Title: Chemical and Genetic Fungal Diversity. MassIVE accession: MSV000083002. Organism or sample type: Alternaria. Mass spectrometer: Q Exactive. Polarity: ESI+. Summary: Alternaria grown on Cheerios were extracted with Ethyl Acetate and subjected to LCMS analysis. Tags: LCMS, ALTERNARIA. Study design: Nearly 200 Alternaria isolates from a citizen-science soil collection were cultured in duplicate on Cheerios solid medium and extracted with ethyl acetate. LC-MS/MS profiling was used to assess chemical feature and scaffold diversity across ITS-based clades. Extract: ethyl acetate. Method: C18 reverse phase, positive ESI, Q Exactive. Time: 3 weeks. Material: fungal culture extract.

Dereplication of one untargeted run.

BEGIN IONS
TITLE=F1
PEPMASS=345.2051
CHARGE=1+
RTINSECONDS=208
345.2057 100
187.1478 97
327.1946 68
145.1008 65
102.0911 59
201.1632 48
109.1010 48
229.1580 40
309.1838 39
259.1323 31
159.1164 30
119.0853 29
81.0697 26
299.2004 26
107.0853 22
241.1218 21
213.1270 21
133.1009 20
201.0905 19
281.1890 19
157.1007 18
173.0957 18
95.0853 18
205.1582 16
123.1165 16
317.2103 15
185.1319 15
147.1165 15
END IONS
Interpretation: Composition C21H29O4+; not identified further. (p = 1.00)

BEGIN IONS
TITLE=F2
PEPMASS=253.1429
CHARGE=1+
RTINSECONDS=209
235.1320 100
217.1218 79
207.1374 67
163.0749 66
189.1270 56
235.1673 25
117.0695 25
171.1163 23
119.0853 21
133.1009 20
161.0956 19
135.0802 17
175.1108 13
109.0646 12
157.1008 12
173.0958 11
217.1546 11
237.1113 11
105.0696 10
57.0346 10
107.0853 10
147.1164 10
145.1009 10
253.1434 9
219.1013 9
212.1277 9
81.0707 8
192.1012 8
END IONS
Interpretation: Likely formula C14H20O4 ([M+H]+, ion C14H21O4+). (p = 0.97)

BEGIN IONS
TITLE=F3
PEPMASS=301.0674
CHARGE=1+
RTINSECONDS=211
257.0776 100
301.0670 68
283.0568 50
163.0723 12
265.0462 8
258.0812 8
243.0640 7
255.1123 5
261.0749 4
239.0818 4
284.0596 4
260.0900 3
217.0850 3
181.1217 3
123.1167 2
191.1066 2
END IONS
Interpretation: Likely formula C14H14O6 ([M+Na]+, ion C14H14NaO6+). (p = 0.95).
Structure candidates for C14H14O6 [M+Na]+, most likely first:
  11% Alternarienonic acid, COc1cc(O)c(C(=O)O)c(C2=C(C)CC(O)C2=O)c1
  3% COc1cc(O)c2c(c1)C(C(=O)O)=C(C)CC(O)C2=O
  86% none of these

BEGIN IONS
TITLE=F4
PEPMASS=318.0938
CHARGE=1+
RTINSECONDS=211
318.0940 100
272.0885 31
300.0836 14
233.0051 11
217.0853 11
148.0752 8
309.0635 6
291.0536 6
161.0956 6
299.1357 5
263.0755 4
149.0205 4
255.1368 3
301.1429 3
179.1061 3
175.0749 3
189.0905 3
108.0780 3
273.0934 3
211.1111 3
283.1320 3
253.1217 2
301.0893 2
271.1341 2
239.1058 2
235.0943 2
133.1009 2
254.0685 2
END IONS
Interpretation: Likely formula C14H17NO6 ([M+Na]+, ion C14H17NNaO6+). (p = 0.92)

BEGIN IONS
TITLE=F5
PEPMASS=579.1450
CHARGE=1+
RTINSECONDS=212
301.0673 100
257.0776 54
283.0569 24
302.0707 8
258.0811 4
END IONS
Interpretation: Composition C28H28NaO12+; not identified further. (p = 0.97)

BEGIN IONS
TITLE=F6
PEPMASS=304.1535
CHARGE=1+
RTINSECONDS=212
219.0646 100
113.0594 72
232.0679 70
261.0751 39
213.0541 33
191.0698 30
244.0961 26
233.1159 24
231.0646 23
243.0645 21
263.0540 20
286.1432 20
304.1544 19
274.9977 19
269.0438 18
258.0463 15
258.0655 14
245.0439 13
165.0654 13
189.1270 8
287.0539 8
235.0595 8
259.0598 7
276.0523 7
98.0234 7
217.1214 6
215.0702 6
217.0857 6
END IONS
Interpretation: Composition C17H22NO4+; not identified further. (p = 0.94)

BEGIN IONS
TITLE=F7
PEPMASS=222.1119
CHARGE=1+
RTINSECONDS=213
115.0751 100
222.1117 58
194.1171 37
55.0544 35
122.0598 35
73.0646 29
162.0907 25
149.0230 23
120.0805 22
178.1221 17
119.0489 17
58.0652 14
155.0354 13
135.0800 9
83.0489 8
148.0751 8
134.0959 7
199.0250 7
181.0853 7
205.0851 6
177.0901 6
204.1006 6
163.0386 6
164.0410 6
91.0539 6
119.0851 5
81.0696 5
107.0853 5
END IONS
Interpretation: Composition C12H16NO3+; not identified further. (p = 0.99)

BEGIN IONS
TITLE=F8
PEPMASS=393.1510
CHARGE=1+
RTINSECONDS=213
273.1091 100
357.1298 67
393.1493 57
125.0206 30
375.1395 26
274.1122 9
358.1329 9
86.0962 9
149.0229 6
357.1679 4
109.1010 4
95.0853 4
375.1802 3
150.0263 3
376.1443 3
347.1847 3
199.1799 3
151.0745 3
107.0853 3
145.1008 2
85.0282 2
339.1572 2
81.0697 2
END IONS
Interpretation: Likely formula C18H26O8 ([M+Na]+, ion C18H26NaO8+). (p = 0.99)

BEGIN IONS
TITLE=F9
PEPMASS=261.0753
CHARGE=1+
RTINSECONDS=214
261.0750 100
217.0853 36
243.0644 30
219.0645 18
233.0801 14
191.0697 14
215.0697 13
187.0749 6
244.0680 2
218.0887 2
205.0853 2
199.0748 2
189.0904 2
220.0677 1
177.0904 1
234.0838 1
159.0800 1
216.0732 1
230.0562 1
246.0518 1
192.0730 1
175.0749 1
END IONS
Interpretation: Composition C14H13O5+; not identified further. (p = 1.00)

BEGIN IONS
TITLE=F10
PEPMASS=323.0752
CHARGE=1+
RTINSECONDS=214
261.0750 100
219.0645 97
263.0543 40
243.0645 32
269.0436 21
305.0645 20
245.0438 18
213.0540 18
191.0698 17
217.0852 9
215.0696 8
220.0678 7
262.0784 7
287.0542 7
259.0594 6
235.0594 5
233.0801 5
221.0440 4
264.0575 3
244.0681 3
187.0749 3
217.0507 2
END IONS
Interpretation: Composition C15H15O8+; not identified further. (p = 1.00)

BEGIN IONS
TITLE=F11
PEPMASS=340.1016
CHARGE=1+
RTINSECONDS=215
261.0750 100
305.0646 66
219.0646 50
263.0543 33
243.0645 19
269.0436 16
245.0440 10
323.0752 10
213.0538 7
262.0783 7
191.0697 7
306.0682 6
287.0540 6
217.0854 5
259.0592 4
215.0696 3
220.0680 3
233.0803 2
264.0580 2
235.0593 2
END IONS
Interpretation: Likely formula C15H14O8 ([M+NH4]+, ion C15H18NO8+). (p = 0.99).
Structure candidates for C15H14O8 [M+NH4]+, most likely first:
  30% COc1cc(O)c(C(=O)O)c(C2=CC(=O)OC2(C)CC(=O)O)c1
  16% COc1cc(O)c2c(c1)C1(CC(=O)O)OC(=O)CC1(C)OC2=O
  14% COc1cc(O)c2c(c1)C(=CC(=O)O)C(C)(CC(=O)O)OC2=O
  6% COc1cc(O)c2c(c1)C1(CC(=O)OC1(C)CC(=O)O)OC2=O
  34% none of these

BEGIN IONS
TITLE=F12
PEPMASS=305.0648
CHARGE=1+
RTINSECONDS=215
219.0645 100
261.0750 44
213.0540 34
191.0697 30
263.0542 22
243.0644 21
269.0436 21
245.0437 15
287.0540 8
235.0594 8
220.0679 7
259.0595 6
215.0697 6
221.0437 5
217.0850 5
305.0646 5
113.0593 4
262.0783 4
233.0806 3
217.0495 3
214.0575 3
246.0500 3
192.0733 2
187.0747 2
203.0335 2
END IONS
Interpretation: Composition C15H13O7+; not identified further. (p = 1.00)

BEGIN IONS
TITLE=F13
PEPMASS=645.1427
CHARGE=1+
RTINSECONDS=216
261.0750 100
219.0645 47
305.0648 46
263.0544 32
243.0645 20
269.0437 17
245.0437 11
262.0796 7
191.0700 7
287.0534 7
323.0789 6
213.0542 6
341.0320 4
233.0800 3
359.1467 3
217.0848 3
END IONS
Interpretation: Composition C30H29O16+; not identified further. (p = 0.94)

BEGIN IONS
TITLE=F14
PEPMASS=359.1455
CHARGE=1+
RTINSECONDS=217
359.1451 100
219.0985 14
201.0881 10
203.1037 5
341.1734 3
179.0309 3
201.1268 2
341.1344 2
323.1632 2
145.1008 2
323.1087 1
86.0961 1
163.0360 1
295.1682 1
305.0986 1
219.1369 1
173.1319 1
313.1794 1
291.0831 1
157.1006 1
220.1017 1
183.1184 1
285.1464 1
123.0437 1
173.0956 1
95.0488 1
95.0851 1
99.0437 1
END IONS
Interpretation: Likely formula C18H24O6 ([M+Na]+, ion C18H24NaO6+). (p = 0.90)

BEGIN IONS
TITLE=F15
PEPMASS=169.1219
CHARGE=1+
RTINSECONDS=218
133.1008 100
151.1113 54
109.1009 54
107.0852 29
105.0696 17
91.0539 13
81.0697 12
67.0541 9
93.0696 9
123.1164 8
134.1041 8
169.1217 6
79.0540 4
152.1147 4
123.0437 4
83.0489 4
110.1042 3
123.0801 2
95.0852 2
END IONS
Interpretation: Composition C10H17O2+; not identified further. Class: Lactones. (p = 1.00)

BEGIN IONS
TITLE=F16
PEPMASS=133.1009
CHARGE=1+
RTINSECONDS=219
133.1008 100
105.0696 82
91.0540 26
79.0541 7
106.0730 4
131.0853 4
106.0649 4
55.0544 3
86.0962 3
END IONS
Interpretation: Composition C10H13+; not identified further. (p = 1.00)

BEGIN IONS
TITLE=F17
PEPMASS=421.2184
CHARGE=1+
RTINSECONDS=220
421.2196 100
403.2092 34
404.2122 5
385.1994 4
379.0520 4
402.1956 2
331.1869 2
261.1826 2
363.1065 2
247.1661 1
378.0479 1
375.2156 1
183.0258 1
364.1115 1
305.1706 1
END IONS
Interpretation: Likely formula C21H34O7 ([M+Na]+, ion C21H34NaO7+). (p = 0.96)

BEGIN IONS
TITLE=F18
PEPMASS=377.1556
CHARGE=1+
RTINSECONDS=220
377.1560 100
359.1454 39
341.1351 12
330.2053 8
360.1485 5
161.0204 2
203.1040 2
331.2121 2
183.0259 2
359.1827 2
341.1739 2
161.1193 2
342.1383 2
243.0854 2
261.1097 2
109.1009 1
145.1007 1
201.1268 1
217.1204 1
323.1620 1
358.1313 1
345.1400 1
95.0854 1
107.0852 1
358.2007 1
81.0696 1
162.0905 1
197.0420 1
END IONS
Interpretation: Likely formula C18H26O7 ([M+Na]+, ion C18H26NaO7+). (p = 0.94)

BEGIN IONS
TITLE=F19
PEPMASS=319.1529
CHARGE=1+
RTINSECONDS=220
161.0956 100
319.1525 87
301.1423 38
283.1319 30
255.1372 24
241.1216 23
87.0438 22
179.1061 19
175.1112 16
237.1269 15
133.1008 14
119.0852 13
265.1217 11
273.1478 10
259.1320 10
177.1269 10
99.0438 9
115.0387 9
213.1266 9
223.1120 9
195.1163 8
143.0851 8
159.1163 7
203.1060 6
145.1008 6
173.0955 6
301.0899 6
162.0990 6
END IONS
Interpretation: Composition C18H23O5+; not identified further. (p = 1.00)

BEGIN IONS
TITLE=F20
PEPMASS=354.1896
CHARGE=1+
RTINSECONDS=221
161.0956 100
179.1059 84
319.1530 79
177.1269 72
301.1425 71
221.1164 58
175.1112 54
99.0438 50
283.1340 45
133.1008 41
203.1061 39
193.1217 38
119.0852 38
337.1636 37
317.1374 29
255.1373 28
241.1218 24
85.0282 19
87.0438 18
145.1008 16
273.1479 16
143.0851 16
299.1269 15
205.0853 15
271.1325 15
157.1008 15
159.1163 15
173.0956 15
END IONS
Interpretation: Likely formula C18H24O6 ([M+NH4]+, ion C18H28NO6+). (p = 0.99)

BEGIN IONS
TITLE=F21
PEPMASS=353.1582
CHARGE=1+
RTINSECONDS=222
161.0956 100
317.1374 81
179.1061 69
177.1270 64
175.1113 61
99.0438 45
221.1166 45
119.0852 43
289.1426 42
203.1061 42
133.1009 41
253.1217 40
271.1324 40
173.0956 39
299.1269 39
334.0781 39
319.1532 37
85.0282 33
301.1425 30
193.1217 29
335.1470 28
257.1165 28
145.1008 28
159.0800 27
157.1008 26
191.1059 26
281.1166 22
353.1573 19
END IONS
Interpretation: Likely formula C18H24O7 ([M+H]+, ion C18H25O7+). (p = 0.80)

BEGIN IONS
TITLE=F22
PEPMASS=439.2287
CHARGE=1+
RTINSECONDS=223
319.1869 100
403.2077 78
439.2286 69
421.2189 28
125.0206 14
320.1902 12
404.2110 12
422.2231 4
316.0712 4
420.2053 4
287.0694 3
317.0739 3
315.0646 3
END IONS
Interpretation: Likely formula C21H36O8 ([M+Na]+, ion C21H36NaO8+). (p = 0.95).
Structure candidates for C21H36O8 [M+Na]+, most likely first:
  12% CC1CC2(CO2)C(O)C(C)C(O)C(C)C(=O)OC(C(C)O)C(C)C(O)C(C)C1=O
  4% CCC1OC(=O)C(C)C(O)C(C)C(=O)C(C)(O)CC(C)C(=O)C(C)C(O)C1(C)O (in silico)
  84% none of these
